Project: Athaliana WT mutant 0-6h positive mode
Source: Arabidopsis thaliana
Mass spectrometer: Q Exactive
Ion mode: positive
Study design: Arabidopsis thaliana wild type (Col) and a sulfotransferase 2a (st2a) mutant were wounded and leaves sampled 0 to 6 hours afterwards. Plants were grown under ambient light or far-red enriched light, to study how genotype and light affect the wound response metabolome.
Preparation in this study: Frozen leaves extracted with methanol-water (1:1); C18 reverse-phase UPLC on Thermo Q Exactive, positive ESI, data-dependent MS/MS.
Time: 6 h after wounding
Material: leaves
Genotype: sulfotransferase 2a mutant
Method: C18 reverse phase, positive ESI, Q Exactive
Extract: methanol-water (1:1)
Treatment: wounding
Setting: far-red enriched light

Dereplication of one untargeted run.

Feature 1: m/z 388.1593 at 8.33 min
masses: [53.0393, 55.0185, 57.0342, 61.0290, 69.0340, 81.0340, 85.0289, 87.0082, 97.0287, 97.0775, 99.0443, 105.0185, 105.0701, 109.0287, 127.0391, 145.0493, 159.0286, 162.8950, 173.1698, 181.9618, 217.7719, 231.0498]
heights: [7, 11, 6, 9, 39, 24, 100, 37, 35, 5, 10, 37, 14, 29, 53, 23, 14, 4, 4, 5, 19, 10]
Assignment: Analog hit: a known compound | Cc1cc(OC2OC(COC(=O)CC(=O)O)C(O)C(O)C2O)c(C(C)C)cc1O | [M+NH4]+ | delta -44.0262 | -C2H4O. Likely C17H22O9, observed as [M+NH4]+. Treat the relationship as a lead only.
Peaks: 53.0393 C4H5+; 55.0185 C3H3O+; 57.0342 C3H5O+; 61.0290 C2H5O2+; 69.0340 C4H5O+; 81.0340 C5H5O+; 85.0289 C4H5O2+; 87.0082 C3H3O3+; 97.0287 C5H5O2+; 99.0443 C5H7O2+; 105.0185 C3H5O4+; 105.0701 C8H9+; 109.0287 C6H5O2+; 127.0391 C6H7O3+; 145.0493 C6H9O4+; 159.0286 C6H7O5+; 231.0498 C9H11O7+

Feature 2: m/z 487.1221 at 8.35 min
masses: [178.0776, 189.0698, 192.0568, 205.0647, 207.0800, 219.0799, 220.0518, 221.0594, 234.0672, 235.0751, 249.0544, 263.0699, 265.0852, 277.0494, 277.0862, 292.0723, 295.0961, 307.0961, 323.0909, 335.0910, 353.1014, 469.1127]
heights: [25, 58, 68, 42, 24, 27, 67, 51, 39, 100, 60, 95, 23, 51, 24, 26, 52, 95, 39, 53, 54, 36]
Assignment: Composition C24H23O11+; not identified further.
Peaks: 178.0776 C14H10+•; 189.0698 C15H9+; 192.0568 C14H8O+•; 205.0647 C15H9O+; 207.0800 C15H11O+; 220.0518 C15H8O2+•; 221.0594 C15H9O2+; 234.0672 C16H10O2+•; 235.0751 C16H11O2+; 249.0544 C16H9O3+; 263.0699 C17H11O3+; 277.0494 C17H9O4+; 277.0862 C18H13O3+; 295.0961 C18H15O4+; 307.0961 C19H15O4+; 323.0909 C19H15O5+; 335.0910 C20H15O5+; 353.1014 C20H17O6+; 469.1127 C24H21O10+ (loss of H2O)

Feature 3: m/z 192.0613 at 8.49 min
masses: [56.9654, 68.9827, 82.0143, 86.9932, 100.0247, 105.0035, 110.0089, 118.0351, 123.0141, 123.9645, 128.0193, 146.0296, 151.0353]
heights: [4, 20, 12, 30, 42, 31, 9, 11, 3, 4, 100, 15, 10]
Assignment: Unassigned.

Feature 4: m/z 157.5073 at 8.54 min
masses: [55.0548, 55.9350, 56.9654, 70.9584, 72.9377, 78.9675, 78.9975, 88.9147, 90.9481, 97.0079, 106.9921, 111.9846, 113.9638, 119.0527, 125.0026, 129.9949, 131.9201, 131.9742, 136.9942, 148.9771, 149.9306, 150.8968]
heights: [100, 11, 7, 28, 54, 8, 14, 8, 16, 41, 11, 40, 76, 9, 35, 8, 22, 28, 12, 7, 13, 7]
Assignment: No confident match or formula.

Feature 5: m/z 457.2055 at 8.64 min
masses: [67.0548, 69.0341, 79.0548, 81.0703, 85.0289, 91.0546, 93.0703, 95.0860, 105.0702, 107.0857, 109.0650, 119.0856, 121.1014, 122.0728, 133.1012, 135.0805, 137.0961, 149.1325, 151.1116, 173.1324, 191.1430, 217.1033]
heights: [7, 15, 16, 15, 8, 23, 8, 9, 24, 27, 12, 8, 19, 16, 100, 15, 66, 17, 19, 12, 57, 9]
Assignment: Ion C22H33O10+, likely [M+H]+ of C22H32O10; structure open.
Possible structures for C22H32O10 [M+H]+ (probability): CC1=CC(=O)CC(C)(C)C1C=CC(C)OC1OC(COC(=O)CC(=O)O)C(O)C(O)C1O (in silico) (21%); something else (79%)
Peaks: 67.0548 C5H7+; 69.0341 C4H5O+; 79.0548 C6H7+; 81.0703 C6H9+; 85.0289 C4H5O2+; 91.0546 C7H7+; 93.0703 C7H9+; 95.0860 C7H11+; 105.0702 C8H9+; 107.0857 C8H11+; 109.0650 C7H9O+; 119.0856 C9H11+; 121.1014 C9H13+; 122.0728 C8H10O+•; 133.1012 C10H13+; 135.0805 C9H11O+; 137.0961 C9H13O+; 149.1325 C11H17+; 151.1116 C10H15O+; 173.1324 C13H17+; 191.1430 C13H19O+

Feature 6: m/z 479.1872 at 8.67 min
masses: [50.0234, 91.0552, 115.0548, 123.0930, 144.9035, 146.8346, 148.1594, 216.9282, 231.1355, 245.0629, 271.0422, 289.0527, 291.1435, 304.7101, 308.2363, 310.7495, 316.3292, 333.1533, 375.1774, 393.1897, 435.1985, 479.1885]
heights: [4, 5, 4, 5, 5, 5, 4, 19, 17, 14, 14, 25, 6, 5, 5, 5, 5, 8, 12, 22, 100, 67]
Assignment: Ion C22H32NaO10+, likely [M+Na]+ of C22H32O10; structure open.
Possible structures for C22H32O10 [M+Na]+ (probability): CC1=CC(=O)CC(C)(C)C1C=CC(C)OC1OC(COC(=O)CC(=O)O)C(O)C(O)C1O (in silico) (16%); something else (84%)
Peaks: 91.0552 C7H7+; 115.0548 C9H7+; 231.1355 C13H20NaO2+; 245.0629 C8H14NaO7+; 271.0422 C9H12NaO8+; 289.0527 C9H14NaO9+; 333.1533 C13H26NaO8+; 375.1774 C19H28NaO6+; 393.1897 C19H30NaO7+ (loss of C3H2O3); 435.1985 C21H32NaO8+ (loss of CO2); 479.1885 C22H32NaO10+ (precursor)

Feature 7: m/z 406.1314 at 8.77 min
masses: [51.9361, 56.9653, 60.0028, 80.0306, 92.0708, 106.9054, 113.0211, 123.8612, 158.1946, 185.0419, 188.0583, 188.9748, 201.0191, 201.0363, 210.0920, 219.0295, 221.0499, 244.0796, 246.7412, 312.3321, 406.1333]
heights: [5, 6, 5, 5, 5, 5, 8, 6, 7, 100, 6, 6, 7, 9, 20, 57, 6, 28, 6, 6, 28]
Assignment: Ion C15H29NNaO6S2+, likely [M+Na]+ of C15H29NO6S2; structure open.
Possible structures for C15H29NO6S2 [M+Na]+ (probability): CSCCCCCCCC(=NO)SC1OC(CO)C(O)C(O)C1O (51%); something else (49%)
Peaks: 92.0708 C3H10NO2+; 113.0211 C3H6NaO3+; 406.1333 C15H29NNaO6S2+ (precursor)

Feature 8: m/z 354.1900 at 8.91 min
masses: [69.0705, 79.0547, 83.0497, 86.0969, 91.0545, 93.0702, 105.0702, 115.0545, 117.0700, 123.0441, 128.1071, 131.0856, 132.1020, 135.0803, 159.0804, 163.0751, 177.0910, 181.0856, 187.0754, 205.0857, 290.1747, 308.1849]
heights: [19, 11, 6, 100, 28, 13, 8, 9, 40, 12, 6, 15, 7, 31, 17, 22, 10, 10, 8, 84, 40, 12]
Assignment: Composition C18H28NO6+; not identified further. Class: Carboxylic acids and derivatives.
Peaks: 69.0705 C5H9+; 79.0547 C6H7+; 83.0497 C5H7O+; 86.0969 C5H12N+; 91.0545 C7H7+; 93.0702 C7H9+; 105.0702 C8H9+; 115.0545 C9H7+; 117.0700 C9H9+; 123.0441 C7H7O2+; 128.1071 C7H14NO+; 131.0856 C10H11+; 132.1020 C6H14NO2+; 135.0803 C9H11O+; 159.0804 C11H11O+; 163.0751 C10H11O2+; 177.0910 C11H13O2+; 181.0856 C10H13O3+; 187.0754 C12H11O2+; 205.0857 C12H13O3+; 290.1747 C17H24NO3+ (loss of CH2O2 + H2O)

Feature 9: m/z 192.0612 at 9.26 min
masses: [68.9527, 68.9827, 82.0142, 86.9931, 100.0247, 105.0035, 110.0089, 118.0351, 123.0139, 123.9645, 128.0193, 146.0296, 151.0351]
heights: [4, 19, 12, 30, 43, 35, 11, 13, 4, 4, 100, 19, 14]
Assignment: No annotation.

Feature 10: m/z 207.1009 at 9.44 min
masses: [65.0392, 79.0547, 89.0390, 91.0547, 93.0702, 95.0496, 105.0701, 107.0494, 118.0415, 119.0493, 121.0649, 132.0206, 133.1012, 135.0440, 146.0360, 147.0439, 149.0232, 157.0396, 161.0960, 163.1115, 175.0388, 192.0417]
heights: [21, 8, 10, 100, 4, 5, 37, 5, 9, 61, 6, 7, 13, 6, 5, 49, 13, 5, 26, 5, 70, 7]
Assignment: Composition C12H15O3+; not identified further.
Peaks: 65.0392 C5H5+; 79.0547 C6H7+; 89.0390 C7H5+; 91.0547 C7H7+; 93.0702 C7H9+; 95.0496 C6H7O+; 105.0701 C8H9+; 107.0494 C7H7O+; 119.0493 C8H7O+ (loss of C4H8O2); 121.0649 C8H9O+ (loss of C4H6O2); 133.1012 C10H13+ (loss of C2H2O3); 135.0440 C8H7O2+ (loss of C4H8O); 147.0439 C9H7O2+ (loss of C3H8O); 149.0232 C8H5O3+ (loss of C4H10); 161.0960 C11H13O+ (loss of CH2O2); 163.1115 C11H15O+ (loss of CO2)

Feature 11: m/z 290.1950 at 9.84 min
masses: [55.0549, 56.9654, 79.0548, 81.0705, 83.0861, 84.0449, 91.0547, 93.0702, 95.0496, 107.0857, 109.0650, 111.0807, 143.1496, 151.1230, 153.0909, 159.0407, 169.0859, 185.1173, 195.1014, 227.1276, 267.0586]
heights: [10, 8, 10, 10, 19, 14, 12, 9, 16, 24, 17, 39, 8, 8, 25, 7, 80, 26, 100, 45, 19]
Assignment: Ion C14H28NO5+, likely [M+NH4]+ of C14H24O5; structure open.
Peaks: 55.0549 C4H7+; 79.0548 C6H7+; 81.0705 C6H9+; 83.0861 C6H11+; 91.0547 C7H7+; 93.0702 C7H9+; 95.0496 C6H7O+; 107.0857 C8H11+; 109.0650 C7H9O+; 111.0807 C7H11O+; 153.0909 C9H13O2+; 185.1173 C10H17O3+; 195.1014 C11H15O3+ (loss of C3H13NO2); 227.1276 C12H19O4+ (loss of C2H9NO)

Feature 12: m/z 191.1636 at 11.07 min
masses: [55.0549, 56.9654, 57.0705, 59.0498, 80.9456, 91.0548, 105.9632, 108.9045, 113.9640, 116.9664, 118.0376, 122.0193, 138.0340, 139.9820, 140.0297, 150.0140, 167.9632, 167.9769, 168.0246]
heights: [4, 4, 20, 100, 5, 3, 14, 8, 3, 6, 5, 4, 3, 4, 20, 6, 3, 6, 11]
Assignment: Ion C10H23O3+, likely [M+H]+ of C10H22O3; structure open. Class: Organooxygen compounds.
Peaks: 57.0705 C4H9+; 59.0498 C3H7O+

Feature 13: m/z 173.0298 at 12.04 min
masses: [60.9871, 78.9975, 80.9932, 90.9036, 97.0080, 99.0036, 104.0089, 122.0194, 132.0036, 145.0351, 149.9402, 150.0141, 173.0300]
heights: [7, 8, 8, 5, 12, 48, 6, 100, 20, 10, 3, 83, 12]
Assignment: No annotation.

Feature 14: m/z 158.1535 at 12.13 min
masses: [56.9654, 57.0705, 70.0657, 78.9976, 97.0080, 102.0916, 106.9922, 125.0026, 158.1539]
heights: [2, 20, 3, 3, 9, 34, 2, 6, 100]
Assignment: Ion C9H20NO+, likely [M+H]+ of C9H19NO; structure open.
Peaks: 57.0705 C4H9+; 70.0657 C4H8N+ (loss of C5H12O); 102.0916 C5H12NO+ (loss of C4H8); 158.1539 C9H20NO+ (precursor)

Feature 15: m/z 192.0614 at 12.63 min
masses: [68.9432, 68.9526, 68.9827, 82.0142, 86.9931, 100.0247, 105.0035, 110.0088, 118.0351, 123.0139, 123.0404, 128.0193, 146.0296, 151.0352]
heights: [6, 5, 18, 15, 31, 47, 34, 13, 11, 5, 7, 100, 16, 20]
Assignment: Unknown.

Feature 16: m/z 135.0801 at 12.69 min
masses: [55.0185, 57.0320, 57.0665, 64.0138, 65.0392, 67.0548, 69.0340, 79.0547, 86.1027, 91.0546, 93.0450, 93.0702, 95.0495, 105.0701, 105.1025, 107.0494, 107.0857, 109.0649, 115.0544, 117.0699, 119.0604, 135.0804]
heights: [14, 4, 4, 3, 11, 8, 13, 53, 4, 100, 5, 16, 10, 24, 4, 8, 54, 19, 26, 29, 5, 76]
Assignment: Composition C9H11O+; not identified further.
Peaks: 55.0185 C3H3O+ (loss of C6H8); 65.0392 C5H5+ (loss of C4H6O); 67.0548 C5H7+ (loss of C4H4O); 69.0340 C4H5O+ (loss of C5H6); 79.0547 C6H7+ (loss of C3H4O); 91.0546 C7H7+ (loss of C2H4O); 93.0702 C7H9+ (loss of C2H2O); 95.0495 C6H7O+ (loss of C3H4); 105.0701 C8H9+ (loss of CH2O); 107.0494 C7H7O+ (loss of C2H4); 107.0857 C8H11+ (loss of CO); 109.0649 C7H9O+ (loss of C2H2); 117.0699 C9H9+ (loss of H2O); 135.0804 C9H11O+ (precursor)

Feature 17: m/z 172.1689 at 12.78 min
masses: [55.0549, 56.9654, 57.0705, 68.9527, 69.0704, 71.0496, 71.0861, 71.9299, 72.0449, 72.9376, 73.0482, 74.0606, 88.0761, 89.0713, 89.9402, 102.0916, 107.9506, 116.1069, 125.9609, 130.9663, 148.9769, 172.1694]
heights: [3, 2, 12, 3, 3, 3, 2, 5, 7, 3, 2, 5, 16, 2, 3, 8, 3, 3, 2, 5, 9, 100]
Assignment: Ion C10H22NO+, likely [M+H]+ of C10H21NO; structure open.
Possible structures for C10H21NO [M+H]+ (probability): Decanamide, CCCCCCCCCC(N)=O (33%); something else (67%)
Peaks: 55.0549 C4H7+; 57.0705 C4H9+; 69.0704 C5H9+; 71.0496 C4H7O+; 71.0861 C5H11+; 72.0449 C3H6NO+; 74.0606 C3H8NO+ (loss of C7H14); 88.0761 C4H10NO+ (loss of C6H12); 102.0916 C5H12NO+ (loss of C5H10); 116.1069 C6H14NO+ (loss of C4H8); 172.1694 C10H22NO+ (precursor)

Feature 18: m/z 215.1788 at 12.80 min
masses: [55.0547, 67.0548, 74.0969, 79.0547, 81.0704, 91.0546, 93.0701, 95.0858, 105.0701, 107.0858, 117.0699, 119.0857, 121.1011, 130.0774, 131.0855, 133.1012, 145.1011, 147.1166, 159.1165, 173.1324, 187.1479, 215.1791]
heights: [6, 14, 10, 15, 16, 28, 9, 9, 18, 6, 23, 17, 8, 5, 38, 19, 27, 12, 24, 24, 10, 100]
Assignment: Composition C16H23+; not identified further.
Peaks: 55.0547 C4H7+; 67.0548 C5H7+; 79.0547 C6H7+; 81.0704 C6H9+; 91.0546 C7H7+; 93.0701 C7H9+; 95.0858 C7H11+; 105.0701 C8H9+; 107.0858 C8H11+; 117.0699 C9H9+ (loss of C7H14); 119.0857 C9H11+ (loss of C7H12); 121.1011 C9H13+ (loss of C7H10); 130.0774 C10H10+•; 131.0855 C10H11+ (loss of C6H12); 133.1012 C10H13+ (loss of C6H10); 145.1011 C11H13+ (loss of C5H10); 147.1166 C11H15+ (loss of C5H8); 159.1165 C12H15+ (loss of C4H8); 173.1324 C13H17+ (loss of C3H6); 187.1479 C14H19+ (loss of C2H4); 215.1791 C16H23+ (precursor)

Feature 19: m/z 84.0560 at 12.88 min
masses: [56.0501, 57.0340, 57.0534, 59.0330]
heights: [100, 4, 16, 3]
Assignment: Not annotated.

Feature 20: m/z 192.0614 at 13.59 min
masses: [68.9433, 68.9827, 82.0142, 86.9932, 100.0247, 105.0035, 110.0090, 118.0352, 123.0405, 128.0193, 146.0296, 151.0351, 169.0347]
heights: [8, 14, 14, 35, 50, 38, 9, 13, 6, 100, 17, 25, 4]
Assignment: No confident match or formula.

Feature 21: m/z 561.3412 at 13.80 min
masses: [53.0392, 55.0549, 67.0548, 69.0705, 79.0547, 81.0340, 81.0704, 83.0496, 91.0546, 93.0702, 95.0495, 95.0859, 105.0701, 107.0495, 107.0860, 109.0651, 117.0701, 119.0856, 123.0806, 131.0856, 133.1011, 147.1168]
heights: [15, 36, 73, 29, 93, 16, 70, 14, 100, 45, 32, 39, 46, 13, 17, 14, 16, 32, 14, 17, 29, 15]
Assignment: Composition C32H49O8+; not identified further.
Peaks: 53.0392 C4H5+; 55.0549 C4H7+; 67.0548 C5H7+; 69.0705 C5H9+; 79.0547 C6H7+; 81.0340 C5H5O+; 81.0704 C6H9+; 83.0496 C5H7O+; 91.0546 C7H7+; 93.0702 C7H9+; 95.0495 C6H7O+; 95.0859 C7H11+; 105.0701 C8H9+; 107.0495 C7H7O+; 107.0860 C8H11+; 109.0651 C7H9O+; 117.0701 C9H9+; 119.0856 C9H11+; 123.0806 C8H11O+; 131.0856 C10H11+; 133.1011 C10H13+; 147.1168 C11H15+

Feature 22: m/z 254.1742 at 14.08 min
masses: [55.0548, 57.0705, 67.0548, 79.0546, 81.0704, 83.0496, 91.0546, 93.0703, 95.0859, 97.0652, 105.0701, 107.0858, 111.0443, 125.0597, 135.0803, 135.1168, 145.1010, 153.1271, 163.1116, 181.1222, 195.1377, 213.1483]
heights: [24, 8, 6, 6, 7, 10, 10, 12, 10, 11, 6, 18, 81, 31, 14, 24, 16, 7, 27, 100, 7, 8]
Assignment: Composition C14H24NO3+; not identified further. Another ion of the same compound would help confirm this.
Peaks: 55.0548 C4H7+; 57.0705 C4H9+; 67.0548 C5H7+; 79.0546 C6H7+; 81.0704 C6H9+; 83.0496 C5H7O+; 91.0546 C7H7+; 93.0703 C7H9+; 95.0859 C7H11+; 97.0652 C6H9O+; 105.0701 C8H9+; 107.0858 C8H11+; 111.0443 C6H7O2+; 125.0597 C7H9O2+; 135.0803 C9H11O+; 135.1168 C10H15+; 145.1010 C11H13+; 153.1271 C10H17O+; 163.1116 C11H15O+ (loss of C3H9NO2); 181.1222 C11H17O2+ (loss of C3H7NO); 195.1377 C12H19O2+ (loss of C2H5NO); 213.1483 C12H21O3+ (loss of C2H3N)

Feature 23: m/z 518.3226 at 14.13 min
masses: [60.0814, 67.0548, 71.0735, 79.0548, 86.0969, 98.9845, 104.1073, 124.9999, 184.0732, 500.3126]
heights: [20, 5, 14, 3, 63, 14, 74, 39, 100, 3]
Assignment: Composition C24H50NNaO7P+; not identified further. Another ion of the same compound would help confirm this.
Peaks: 60.0814 C3H10N+; 67.0548 C5H7+; 86.0969 C5H12N+; 104.1073 C5H14NO+

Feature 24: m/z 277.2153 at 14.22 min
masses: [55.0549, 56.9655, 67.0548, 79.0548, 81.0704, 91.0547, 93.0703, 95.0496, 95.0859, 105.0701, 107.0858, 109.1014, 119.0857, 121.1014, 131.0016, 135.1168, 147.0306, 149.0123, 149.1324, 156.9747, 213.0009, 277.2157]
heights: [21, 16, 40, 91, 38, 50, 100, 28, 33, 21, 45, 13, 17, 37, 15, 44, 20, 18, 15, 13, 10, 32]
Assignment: Composition C18H29O2+; not identified further. Class: Fatty Acyls.
Peaks: 55.0549 C4H7+; 67.0548 C5H7+; 79.0548 C6H7+; 81.0704 C6H9+; 91.0547 C7H7+; 93.0703 C7H9+; 95.0496 C6H7O+; 95.0859 C7H11+; 105.0701 C8H9+; 107.0858 C8H11+; 109.1014 C8H13+; 119.0857 C9H11+; 121.1014 C9H13+; 135.1168 C10H15+; 149.1324 C11H17+; 277.2157 C18H29O2+ (precursor)

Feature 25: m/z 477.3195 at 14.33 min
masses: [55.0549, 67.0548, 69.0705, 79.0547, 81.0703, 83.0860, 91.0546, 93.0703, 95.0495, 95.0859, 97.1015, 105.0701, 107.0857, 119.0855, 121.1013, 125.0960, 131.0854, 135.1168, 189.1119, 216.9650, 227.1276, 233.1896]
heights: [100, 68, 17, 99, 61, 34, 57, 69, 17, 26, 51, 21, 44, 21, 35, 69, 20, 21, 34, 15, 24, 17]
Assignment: Composition C28H45O6+; not identified further.
Peaks: 55.0549 C4H7+; 67.0548 C5H7+; 69.0705 C5H9+; 79.0547 C6H7+; 81.0703 C6H9+; 83.0860 C6H11+; 91.0546 C7H7+; 93.0703 C7H9+; 95.0495 C6H7O+; 95.0859 C7H11+; 97.1015 C7H13+; 105.0701 C8H9+; 107.0857 C8H11+; 119.0855 C9H11+; 121.1013 C9H13+; 125.0960 C8H13O+; 131.0854 C10H11+; 135.1168 C10H15+; 189.1119 C9H17O4+; 227.1276 C12H19O4+; 233.1896 C16H25O+
